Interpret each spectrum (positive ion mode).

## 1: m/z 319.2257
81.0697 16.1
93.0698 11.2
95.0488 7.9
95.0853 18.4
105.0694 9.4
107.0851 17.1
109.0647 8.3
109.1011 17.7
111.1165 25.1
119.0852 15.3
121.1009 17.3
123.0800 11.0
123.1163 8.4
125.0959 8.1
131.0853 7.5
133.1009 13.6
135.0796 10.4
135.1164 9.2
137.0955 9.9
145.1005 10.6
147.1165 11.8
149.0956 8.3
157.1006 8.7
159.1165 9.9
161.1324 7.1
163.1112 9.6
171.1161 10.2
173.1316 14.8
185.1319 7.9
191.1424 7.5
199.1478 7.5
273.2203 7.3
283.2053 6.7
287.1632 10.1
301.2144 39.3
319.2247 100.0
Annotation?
Composition C20H31O3+; not identified further. Observed at 10.5 min.
Annotated peaks: 81.0697 = C6H9+; 93.0698 = C7H9+; 95.0488 = C6H7O+; 95.0853 = C7H11+; 105.0694 = C8H9+; 107.0851 = C8H11+; 109.0647 = C7H9O+; 109.1011 = C8H13+; 111.1165 = C8H15+; 119.0852 = C9H11+; 123.0800 = C8H11O+; 123.1163 = C9H15+; 125.0959 = C8H13O+; 131.0853 = C10H11+; 135.0796 = C9H11O+; 135.1164 = C10H15+; 137.0955 = C9H13O+; 147.1165 = C11H15+; 149.0956 = C10H13O+; 157.1006 = C12H13+; 159.1165 = C12H15+; 161.1324 = C12H17+; 163.1112 = C11H15O+; 171.1161 = C13H15+; 173.1316 = C13H17+; 185.1319 = C14H17+; 191.1424 = C13H19O+; 199.1478 = C15H19+; 273.2203 = C19H29O+ (loss of CH2O2); 283.2053 = C20H27O+ (loss of 2 H2O); 301.2144 = C20H29O2+ (loss of H2O); 319.2247 = C20H31O3+ (precursor)

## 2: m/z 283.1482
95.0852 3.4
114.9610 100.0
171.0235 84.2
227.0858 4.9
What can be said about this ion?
C12H28O3PS+; most likely C12H27O3PS as [M+H]+. No structure assigned. Observed at 10.5 min.
Annotated peaks: 114.9610 = H4O3PS+; 171.0235 = C4H12O3PS+; 227.0858 = C8H20O3PS+ (loss of C4H8)
Structure candidates for C12H27O3PS [M+H]+, most likely first: CCCCOP(=S)(OCCCC)OCCCC (0.12); 1-[butoxy(butylsulfanyl)phosphoryl]oxybutane, CCCCOP(=O)(OCCCC)SCCCC (0.10); CC(C)COP(=O)(OCC(C)C)SCC(C)C (0.05); none of these (0.73)

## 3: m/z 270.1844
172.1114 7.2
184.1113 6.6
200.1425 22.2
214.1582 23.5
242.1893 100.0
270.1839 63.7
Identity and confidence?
C18H24NO+; most likely C18H23NO as [M+H]+. No structure assigned. Observed at 10.6 min.
Annotated peaks: 172.1114 = C12H14N+ (loss of C6H10O); 184.1113 = C13H14N+ (loss of C5H10O); 200.1425 = C14H18N+ (loss of C4H6O); 214.1582 = C15H20N+ (loss of C3H4O); 242.1893 = C17H24N+ (loss of CO); 270.1839 = C18H24NO+ (precursor)

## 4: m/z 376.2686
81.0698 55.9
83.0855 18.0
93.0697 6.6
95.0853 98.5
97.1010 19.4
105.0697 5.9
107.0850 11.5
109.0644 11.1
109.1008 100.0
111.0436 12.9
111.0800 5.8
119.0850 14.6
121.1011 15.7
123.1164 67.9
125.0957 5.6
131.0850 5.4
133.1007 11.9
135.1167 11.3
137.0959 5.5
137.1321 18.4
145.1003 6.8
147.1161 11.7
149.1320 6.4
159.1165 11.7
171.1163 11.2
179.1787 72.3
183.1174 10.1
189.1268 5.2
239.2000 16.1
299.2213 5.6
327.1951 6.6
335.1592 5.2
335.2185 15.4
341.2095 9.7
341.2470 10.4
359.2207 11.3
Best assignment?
C19H38NO6+; most likely C19H34O6 as [M+NH4]+. No structure assigned. Observed at 10.6 min.
Annotated peaks: 81.0698 = C6H9+; 83.0855 = C6H11+; 93.0697 = C7H9+; 95.0853 = C7H11+; 97.1010 = C7H13+; 105.0697 = C8H9+; 107.0850 = C8H11+; 109.0644 = C7H9O+; 109.1008 = C8H13+; 111.0436 = C6H7O2+; 111.0800 = C7H11O+; 119.0850 = C9H11+; 123.1164 = C9H15+; 125.0957 = C8H13O+; 131.0850 = C10H11+; 135.1167 = C10H15+; 137.0959 = C9H13O+; 137.1321 = C10H17+; 147.1161 = C11H15+; 149.1320 = C11H17+; 159.1165 = C12H15+; 171.1163 = C13H15+; 179.1787 = C13H23+; 189.1268 = C13H17O+; 239.2000 = C15H27O2+; 299.2213 = C17H31O4+ (loss of C2H7NO2)

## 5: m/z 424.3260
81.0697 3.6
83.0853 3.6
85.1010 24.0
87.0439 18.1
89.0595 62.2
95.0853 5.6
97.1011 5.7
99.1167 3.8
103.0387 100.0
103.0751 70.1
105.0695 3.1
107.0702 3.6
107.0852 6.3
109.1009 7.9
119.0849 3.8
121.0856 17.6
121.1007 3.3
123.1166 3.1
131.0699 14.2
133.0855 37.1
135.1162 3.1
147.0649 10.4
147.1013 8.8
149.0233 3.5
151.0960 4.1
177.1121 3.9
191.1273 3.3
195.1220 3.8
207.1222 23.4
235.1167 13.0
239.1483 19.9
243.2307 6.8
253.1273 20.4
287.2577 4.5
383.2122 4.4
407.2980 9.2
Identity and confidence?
C21H46NO7+; most likely C21H42O7 as [M+NH4]+. No structure assigned. Observed at 10.6 min.
Annotated peaks: 85.1010 = C6H13+; 87.0439 = C4H7O2+; 89.0595 = C4H9O2+; 95.0853 = C7H11+; 97.1011 = C7H13+; 103.0387 = C4H7O3+; 103.0751 = C5H11O2+; 107.0852 = C8H11+; 109.1009 = C8H13+; 131.0699 = C6H11O3+; 147.0649 = C6H11O4+; 147.1013 = C7H15O3+; 151.0960 = C6H15O4+; 207.1222 = C9H19O5+; 239.1483 = C10H23O6+; 243.2307 = C15H31O2+; 253.1273 = C10H21O7+; 287.2577 = C17H35O3+; 407.2980 = C21H43O7+ (loss of NH3)
Structure candidates for C21H42O7 [M+NH4]+, most likely first: CCCCCCCCCCCOCCOCCOCCOCCOCC(=O)O (0.28); none of these (0.72)

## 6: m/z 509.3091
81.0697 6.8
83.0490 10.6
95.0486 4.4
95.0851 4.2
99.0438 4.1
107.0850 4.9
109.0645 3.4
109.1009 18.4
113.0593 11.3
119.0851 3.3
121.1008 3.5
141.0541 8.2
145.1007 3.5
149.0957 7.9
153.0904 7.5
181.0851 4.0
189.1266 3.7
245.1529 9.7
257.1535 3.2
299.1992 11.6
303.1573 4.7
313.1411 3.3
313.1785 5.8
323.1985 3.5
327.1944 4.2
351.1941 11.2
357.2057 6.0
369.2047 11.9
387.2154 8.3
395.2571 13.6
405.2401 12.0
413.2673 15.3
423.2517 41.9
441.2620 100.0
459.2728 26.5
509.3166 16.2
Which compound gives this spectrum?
C28H45O8+; most likely C28H44O8 as [M+H]+. No structure assigned. Observed at 10.6 min.
Annotated peaks: 81.0697 = C6H9+; 83.0490 = C5H7O+; 95.0486 = C6H7O+; 95.0851 = C7H11+; 99.0438 = C5H7O2+; 107.0850 = C8H11+; 109.1009 = C8H13+; 113.0593 = C6H9O2+; 141.0541 = C7H9O3+; 149.0957 = C10H13O+; 153.0904 = C9H13O2+; 181.0851 = C10H13O3+; 245.1529 = C16H21O2+; 299.1992 = C20H27O2+; 303.1573 = C18H23O4+; 395.2571 = C26H35O3+; 405.2401 = C27H33O3+; 413.2673 = C26H37O4+ (loss of C2H8O4); 423.2517 = C27H35O4+ (loss of CH10O4); 441.2620 = C27H37O5+ (loss of CH8O3); 459.2728 = C27H39O6+ (loss of CH6O2)

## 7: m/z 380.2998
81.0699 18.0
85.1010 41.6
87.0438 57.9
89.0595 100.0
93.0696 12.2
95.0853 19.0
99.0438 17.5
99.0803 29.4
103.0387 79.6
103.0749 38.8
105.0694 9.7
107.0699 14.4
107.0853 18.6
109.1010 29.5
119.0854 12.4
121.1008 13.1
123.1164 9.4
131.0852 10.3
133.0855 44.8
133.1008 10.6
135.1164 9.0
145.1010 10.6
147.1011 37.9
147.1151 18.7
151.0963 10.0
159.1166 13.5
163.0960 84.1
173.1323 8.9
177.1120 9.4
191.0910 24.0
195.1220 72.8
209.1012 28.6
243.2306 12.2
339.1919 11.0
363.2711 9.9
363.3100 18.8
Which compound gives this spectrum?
C19H42NO6+; most likely C19H38O6 as [M+NH4]+. No structure assigned. Likely class: Carboxylic acids and derivatives. Observed at 10.6 min.
Annotated peaks: 81.0699 = C6H9+; 85.1010 = C6H13+; 87.0438 = C4H7O2+; 89.0595 = C4H9O2+; 93.0696 = C7H9+; 95.0853 = C7H11+; 99.0438 = C5H7O2+; 99.0803 = C6H11O+; 103.0387 = C4H7O3+; 103.0749 = C5H11O2+; 105.0694 = C8H9+; 107.0699 = C4H11O3+; 107.0853 = C8H11+; 109.1010 = C8H13+; 119.0854 = C9H11+; 123.1164 = C9H15+; 131.0852 = C10H11+; 135.1164 = C10H15+; 147.1011 = C7H15O3+; 151.0963 = C6H15O4+; 159.1166 = C12H15+; 163.0960 = C7H15O4+; 173.1323 = C13H17+; 177.1120 = C8H17O4+; 191.0910 = C8H15O5+; 195.1220 = C8H19O5+; 209.1012 = C8H17O6+; 243.2306 = C15H31O2+
Structure candidates for C19H38O6 [M+NH4]+, most likely first: 2-[2-[2-(2-undecoxyethoxy)ethoxy]ethoxy]acetic acid, CCCCCCCCCCCOCCOCCOCCOCC(=O)O (0.11); none of these (0.89)

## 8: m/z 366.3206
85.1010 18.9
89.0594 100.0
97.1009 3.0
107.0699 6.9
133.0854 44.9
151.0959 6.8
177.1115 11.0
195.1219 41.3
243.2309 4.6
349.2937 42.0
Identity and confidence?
C19H44NO5+; most likely C19H40O5 as [M+NH4]+. No structure assigned. Likely class: Organooxygen compounds. Observed at 10.6 min.
Annotated peaks: 85.1010 = C6H13+; 107.0699 = C4H11O3+; 151.0959 = C6H15O4+; 195.1219 = C8H19O5+; 349.2937 = C19H41O5+ (loss of NH3)
Structure candidates for C19H40O5 [M+NH4]+, most likely first: 2-[2-[2-(2-undecoxyethoxy)ethoxy]ethoxy]ethanol, CCCCCCCCCCCOCCOCCOCCOCCO (0.49); none of these (0.51)

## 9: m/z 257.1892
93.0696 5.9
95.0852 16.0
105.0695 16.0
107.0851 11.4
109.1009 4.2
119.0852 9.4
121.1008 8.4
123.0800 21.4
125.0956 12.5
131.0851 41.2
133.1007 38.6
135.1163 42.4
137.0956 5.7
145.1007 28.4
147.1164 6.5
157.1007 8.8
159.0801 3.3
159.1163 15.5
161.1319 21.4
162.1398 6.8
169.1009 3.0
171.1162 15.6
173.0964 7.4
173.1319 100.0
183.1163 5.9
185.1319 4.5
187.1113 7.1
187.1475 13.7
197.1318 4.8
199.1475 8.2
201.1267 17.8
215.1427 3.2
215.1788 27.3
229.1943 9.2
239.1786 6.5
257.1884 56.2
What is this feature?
Composition C18H25O+; not identified further. Observed at 10.7 min.
Annotated peaks: 93.0696 = C7H9+; 95.0852 = C7H11+; 105.0695 = C8H9+; 107.0851 = C8H11+; 109.1009 = C8H13+; 119.0852 = C9H11+; 123.0800 = C8H11O+; 125.0956 = C8H13O+; 131.0851 = C10H11+; 135.1163 = C10H15+; 137.0956 = C9H13O+; 147.1164 = C11H15+; 157.1007 = C12H13+; 159.1163 = C12H15+ (loss of C6H10O); 161.1319 = C12H17+ (loss of C6H8O); 171.1162 = C13H15+ (loss of C5H10O); 173.0964 = C12H13O+ (loss of C6H12); 173.1319 = C13H17+ (loss of C5H8O); 183.1163 = C14H15+ (loss of C4H10O); 185.1319 = C14H17+ (loss of C4H8O); 187.1113 = C13H15O+ (loss of C5H10); 187.1475 = C14H19+ (loss of C4H6O); 197.1318 = C15H17+ (loss of C3H8O); 199.1475 = C15H19+ (loss of C3H6O); 201.1267 = C14H17O+ (loss of C4H8); 215.1788 = C16H23+ (loss of C2H2O); 229.1943 = C17H25+ (loss of CO); 239.1786 = C18H23+ (loss of H2O); 257.1884 = C18H25O+ (precursor)

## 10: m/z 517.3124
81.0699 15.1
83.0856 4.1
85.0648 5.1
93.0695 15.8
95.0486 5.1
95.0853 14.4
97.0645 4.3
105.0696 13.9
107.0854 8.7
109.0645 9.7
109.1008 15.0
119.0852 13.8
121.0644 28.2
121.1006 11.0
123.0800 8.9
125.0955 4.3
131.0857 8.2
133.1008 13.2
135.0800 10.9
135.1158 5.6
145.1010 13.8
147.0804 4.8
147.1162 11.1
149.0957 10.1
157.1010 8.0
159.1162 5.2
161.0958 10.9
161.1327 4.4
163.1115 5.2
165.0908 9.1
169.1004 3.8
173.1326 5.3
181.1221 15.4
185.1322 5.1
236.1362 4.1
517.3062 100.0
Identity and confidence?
Unassigned. Observed at 10.7 min.

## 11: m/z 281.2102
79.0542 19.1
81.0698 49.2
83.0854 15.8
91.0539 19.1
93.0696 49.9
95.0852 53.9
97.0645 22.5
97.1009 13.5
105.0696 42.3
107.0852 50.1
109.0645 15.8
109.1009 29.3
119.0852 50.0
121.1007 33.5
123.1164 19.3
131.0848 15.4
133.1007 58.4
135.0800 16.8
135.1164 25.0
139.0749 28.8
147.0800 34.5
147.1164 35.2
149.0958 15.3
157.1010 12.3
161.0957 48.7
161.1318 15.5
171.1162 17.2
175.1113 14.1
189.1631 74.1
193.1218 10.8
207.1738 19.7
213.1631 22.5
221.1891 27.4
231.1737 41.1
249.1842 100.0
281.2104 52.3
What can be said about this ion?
Composition C17H29O3+; not identified further. Observed at 10.7 min.
Annotated peaks: 79.0542 = C6H7+; 81.0698 = C6H9+; 83.0854 = C6H11+; 91.0539 = C7H7+; 93.0696 = C7H9+; 95.0852 = C7H11+; 97.0645 = C6H9O+; 97.1009 = C7H13+; 105.0696 = C8H9+; 107.0852 = C8H11+; 109.0645 = C7H9O+; 109.1009 = C8H13+; 119.0852 = C9H11+; 123.1164 = C9H15+; 131.0848 = C10H11+; 135.0800 = C9H11O+; 135.1164 = C10H15+; 139.0749 = C8H11O2+; 147.0800 = C10H11O+; 147.1164 = C11H15+; 149.0958 = C10H13O+; 161.1318 = C12H17+; 189.1631 = C14H21+ (loss of C3H8O3); 193.1218 = C12H17O2+ (loss of C5H12O); 207.1738 = C14H23O+ (loss of C3H6O2); 213.1631 = C16H21+ (loss of CH8O3); 221.1891 = C15H25O+ (loss of C2H4O2); 231.1737 = C16H23O+ (loss of CH6O2); 249.1842 = C16H25O2+ (loss of CH4O); 281.2104 = C17H29O3+ (precursor)

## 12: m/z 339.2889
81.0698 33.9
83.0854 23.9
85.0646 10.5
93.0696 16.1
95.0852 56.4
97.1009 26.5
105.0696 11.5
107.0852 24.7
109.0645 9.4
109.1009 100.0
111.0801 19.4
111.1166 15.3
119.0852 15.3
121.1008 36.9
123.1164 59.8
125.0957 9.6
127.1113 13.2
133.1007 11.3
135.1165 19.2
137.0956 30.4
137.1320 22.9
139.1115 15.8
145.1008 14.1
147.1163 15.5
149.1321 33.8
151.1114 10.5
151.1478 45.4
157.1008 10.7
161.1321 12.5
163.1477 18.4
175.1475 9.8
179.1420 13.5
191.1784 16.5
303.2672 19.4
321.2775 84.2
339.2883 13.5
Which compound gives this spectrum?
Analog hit: FA 18:2 | [M+H]+ | delta +58.0419 | +C3H6O. So [M+H]+ of C21H38O3. The formula is firmer than the structure. Observed at 10.7 min.
Annotated peaks: 81.0698 = C6H9+; 83.0854 = C6H11+; 93.0696 = C7H9+; 95.0852 = C7H11+; 97.1009 = C7H13+; 105.0696 = C8H9+; 107.0852 = C8H11+; 109.1009 = C8H13+; 111.0801 = C7H11O+; 111.1166 = C8H15+; 119.0852 = C9H11+; 123.1164 = C9H15+; 125.0957 = C8H13O+; 127.1113 = C8H15O+; 135.1165 = C10H15+; 137.0956 = C9H13O+; 137.1320 = C10H17+; 139.1115 = C9H15O+; 147.1163 = C11H15+; 149.1321 = C11H17+; 151.1114 = C10H15O+; 151.1478 = C11H19+; 161.1321 = C12H17+; 163.1477 = C12H19+; 175.1475 = C13H19+; 179.1420 = C12H19O+; 303.2672 = C21H35O+ (loss of 2 H2O); 321.2775 = C21H37O2+ (loss of H2O); 339.2883 = C21H39O3+ (precursor)

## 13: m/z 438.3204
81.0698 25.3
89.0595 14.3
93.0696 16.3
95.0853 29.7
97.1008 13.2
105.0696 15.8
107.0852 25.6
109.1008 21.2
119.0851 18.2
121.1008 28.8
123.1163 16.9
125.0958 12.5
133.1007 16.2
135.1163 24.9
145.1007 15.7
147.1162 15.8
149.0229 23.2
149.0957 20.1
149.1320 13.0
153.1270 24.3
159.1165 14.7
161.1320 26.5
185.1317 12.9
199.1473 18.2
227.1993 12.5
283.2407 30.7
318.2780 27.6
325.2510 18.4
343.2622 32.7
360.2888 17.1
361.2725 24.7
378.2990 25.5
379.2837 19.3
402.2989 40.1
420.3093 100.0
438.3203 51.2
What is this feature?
Composition C25H44NO5+; not identified further. Observed at 10.8 min.
Annotated peaks: 81.0698 = C6H9+; 93.0696 = C7H9+; 95.0853 = C7H11+; 97.1008 = C7H13+; 105.0696 = C8H9+; 107.0852 = C8H11+; 109.1008 = C8H13+; 119.0851 = C9H11+; 123.1163 = C9H15+; 125.0958 = C8H13O+; 135.1163 = C10H15+; 147.1162 = C11H15+; 149.0229 = C8H5O3+; 149.0957 = C10H13O+; 149.1320 = C11H17+; 153.1270 = C10H17O+; 159.1165 = C12H15+; 161.1320 = C12H17+; 185.1317 = C14H17+; 199.1473 = C15H19+; 227.1993 = C14H27O2+; 318.2780 = C21H36NO+; 325.2510 = C23H33O+; 343.2622 = C23H35O2+ (loss of C2H9NO3); 360.2888 = C23H38NO2+ (loss of C2H6O3); 361.2725 = C23H37O3+ (loss of C2H7NO2); 378.2990 = C23H40NO3+ (loss of C2H4O2); 379.2837 = C23H39O4+ (loss of C2H5NO); 402.2989 = C25H40NO3+ (loss of 2 H2O); 420.3093 = C25H42NO4+ (loss of H2O); 438.3203 = C25H44NO5+ (precursor)

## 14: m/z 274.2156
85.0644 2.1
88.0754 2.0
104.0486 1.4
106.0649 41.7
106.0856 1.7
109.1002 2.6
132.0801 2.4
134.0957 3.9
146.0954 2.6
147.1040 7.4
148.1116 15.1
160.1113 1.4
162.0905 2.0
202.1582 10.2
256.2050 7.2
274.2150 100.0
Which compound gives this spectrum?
Composition C18H28NO+; not identified further. Observed at 10.8 min.
Annotated peaks: 85.0644 = C5H9O+; 88.0754 = C4H10NO+; 106.0649 = C7H8N+; 109.1002 = C8H13+; 132.0801 = C9H10N+; 134.0957 = C9H12N+; 146.0954 = C10H12N+; 147.1040 = C10H13N+•; 148.1116 = C10H14N+; 162.0905 = C10H12NO+; 202.1582 = C14H20N+ (loss of C4H8O); 256.2050 = C18H26N+ (loss of H2O); 274.2150 = C18H28NO+ (precursor)

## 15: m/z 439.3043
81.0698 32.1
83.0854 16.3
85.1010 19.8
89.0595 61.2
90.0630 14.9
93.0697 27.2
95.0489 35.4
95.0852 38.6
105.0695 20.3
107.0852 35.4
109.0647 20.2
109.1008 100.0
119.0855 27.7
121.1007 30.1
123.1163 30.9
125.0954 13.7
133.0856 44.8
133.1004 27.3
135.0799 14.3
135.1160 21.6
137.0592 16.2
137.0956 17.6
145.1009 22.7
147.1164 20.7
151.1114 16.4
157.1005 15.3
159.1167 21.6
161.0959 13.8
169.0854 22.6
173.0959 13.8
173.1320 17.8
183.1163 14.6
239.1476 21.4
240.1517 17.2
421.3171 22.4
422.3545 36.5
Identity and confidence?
C25H43O6+; most likely C25H42O6 as [M+H]+. No structure assigned. Observed at 10.8 min.
Annotated peaks: 81.0698 = C6H9+; 83.0854 = C6H11+; 85.1010 = C6H13+; 93.0697 = C7H9+; 95.0489 = C6H7O+; 95.0852 = C7H11+; 105.0695 = C8H9+; 107.0852 = C8H11+; 109.0647 = C7H9O+; 109.1008 = C8H13+; 119.0855 = C9H11+; 123.1163 = C9H15+; 125.0954 = C8H13O+; 135.0799 = C9H11O+; 135.1160 = C10H15+; 137.0592 = C8H9O2+; 137.0956 = C9H13O+; 147.1164 = C11H15+; 151.1114 = C10H15O+; 157.1005 = C12H13+; 159.1167 = C12H15+; 161.0959 = C11H13O+; 169.0854 = C9H13O3+; 173.0959 = C12H13O+; 173.1320 = C13H17+; 183.1163 = C14H15+; 239.1476 = C10H23O6+

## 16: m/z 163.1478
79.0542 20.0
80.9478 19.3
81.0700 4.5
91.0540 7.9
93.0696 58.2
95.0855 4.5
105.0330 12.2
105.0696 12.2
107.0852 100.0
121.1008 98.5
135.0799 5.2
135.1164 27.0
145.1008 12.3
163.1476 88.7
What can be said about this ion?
Composition C12H19+; not identified further. Observed at 10.8 min.
Annotated peaks: 79.0542 = C6H7+ (loss of C6H12); 81.0700 = C6H9+ (loss of C6H10); 91.0540 = C7H7+ (loss of C5H12); 93.0696 = C7H9+ (loss of C5H10); 95.0855 = C7H11+ (loss of C5H8); 105.0696 = C8H9+ (loss of C4H10); 107.0852 = C8H11+ (loss of C4H8); 135.1164 = C10H15+ (loss of C2H4); 163.1476 = C12H19+ (precursor)

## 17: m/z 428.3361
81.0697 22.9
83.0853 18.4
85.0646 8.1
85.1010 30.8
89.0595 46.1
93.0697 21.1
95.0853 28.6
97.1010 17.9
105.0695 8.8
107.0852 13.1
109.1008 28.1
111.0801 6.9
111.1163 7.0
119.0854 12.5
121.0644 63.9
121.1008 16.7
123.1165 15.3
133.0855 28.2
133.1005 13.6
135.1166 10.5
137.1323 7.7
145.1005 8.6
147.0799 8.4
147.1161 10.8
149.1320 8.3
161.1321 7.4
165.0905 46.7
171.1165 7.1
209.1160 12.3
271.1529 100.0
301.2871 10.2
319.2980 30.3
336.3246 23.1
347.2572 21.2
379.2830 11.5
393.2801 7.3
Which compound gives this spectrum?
Composition C24H46NO5+; not identified further. Observed at 10.9 min.
Annotated peaks: 81.0697 = C6H9+; 83.0853 = C6H11+; 85.0646 = C5H9O+; 85.1010 = C6H13+; 93.0697 = C7H9+; 95.0853 = C7H11+; 97.1010 = C7H13+; 105.0695 = C8H9+; 107.0852 = C8H11+; 109.1008 = C8H13+; 111.0801 = C7H11O+; 111.1163 = C8H15+; 119.0854 = C9H11+; 121.0644 = C8H9O+; 123.1165 = C9H15+; 135.1166 = C10H15+; 137.1323 = C10H17+; 147.0799 = C10H11O+; 147.1161 = C11H15+; 149.1320 = C11H17+; 161.1321 = C12H17+; 165.0905 = C10H13O2+; 171.1165 = C13H15+; 209.1160 = C12H17O3+; 271.1529 = C14H23O5+; 301.2871 = C22H37+; 319.2980 = C22H39O+; 336.3246 = C22H42NO+ (loss of C2H4O4); 347.2572 = C22H35O3+ (loss of C2H11NO2); 379.2830 = C23H39O4+ (loss of CH7NO)

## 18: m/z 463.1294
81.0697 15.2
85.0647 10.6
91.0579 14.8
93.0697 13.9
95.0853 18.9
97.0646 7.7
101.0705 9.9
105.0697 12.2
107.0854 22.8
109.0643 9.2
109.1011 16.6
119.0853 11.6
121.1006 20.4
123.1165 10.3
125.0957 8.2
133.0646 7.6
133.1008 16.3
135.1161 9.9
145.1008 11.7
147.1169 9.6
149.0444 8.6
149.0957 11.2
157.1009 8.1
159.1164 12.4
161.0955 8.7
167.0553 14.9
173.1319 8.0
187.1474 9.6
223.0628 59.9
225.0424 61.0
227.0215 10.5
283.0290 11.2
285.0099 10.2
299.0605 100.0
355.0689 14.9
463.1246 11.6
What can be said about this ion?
Composition C23H22F3N2O3S+; not identified further. Observed at 10.9 min.
Annotated peaks: 81.0697 = C6H9+; 85.0647 = C5H9O+; 91.0579 = C4H11S+; 93.0697 = C7H9+; 95.0853 = C7H11+; 97.0646 = C6H9O+; 101.0705 = C4H9N2O+; 105.0697 = C8H9+; 107.0854 = C8H11+; 109.0643 = C7H9O+; 109.1011 = C8H13+; 119.0853 = C9H11+; 123.1165 = C9H15+; 125.0957 = C8H13O+; 135.1161 = C10H15+; 149.0957 = C10H13O+; 157.1009 = C12H13+; 159.1164 = C12H15+; 161.0955 = C11H13O+; 173.1319 = C13H17+; 187.1474 = C14H19+; 283.0290 = C15H9NO3S+•; 463.1246 = C23H22F3N2O3S+ (precursor)
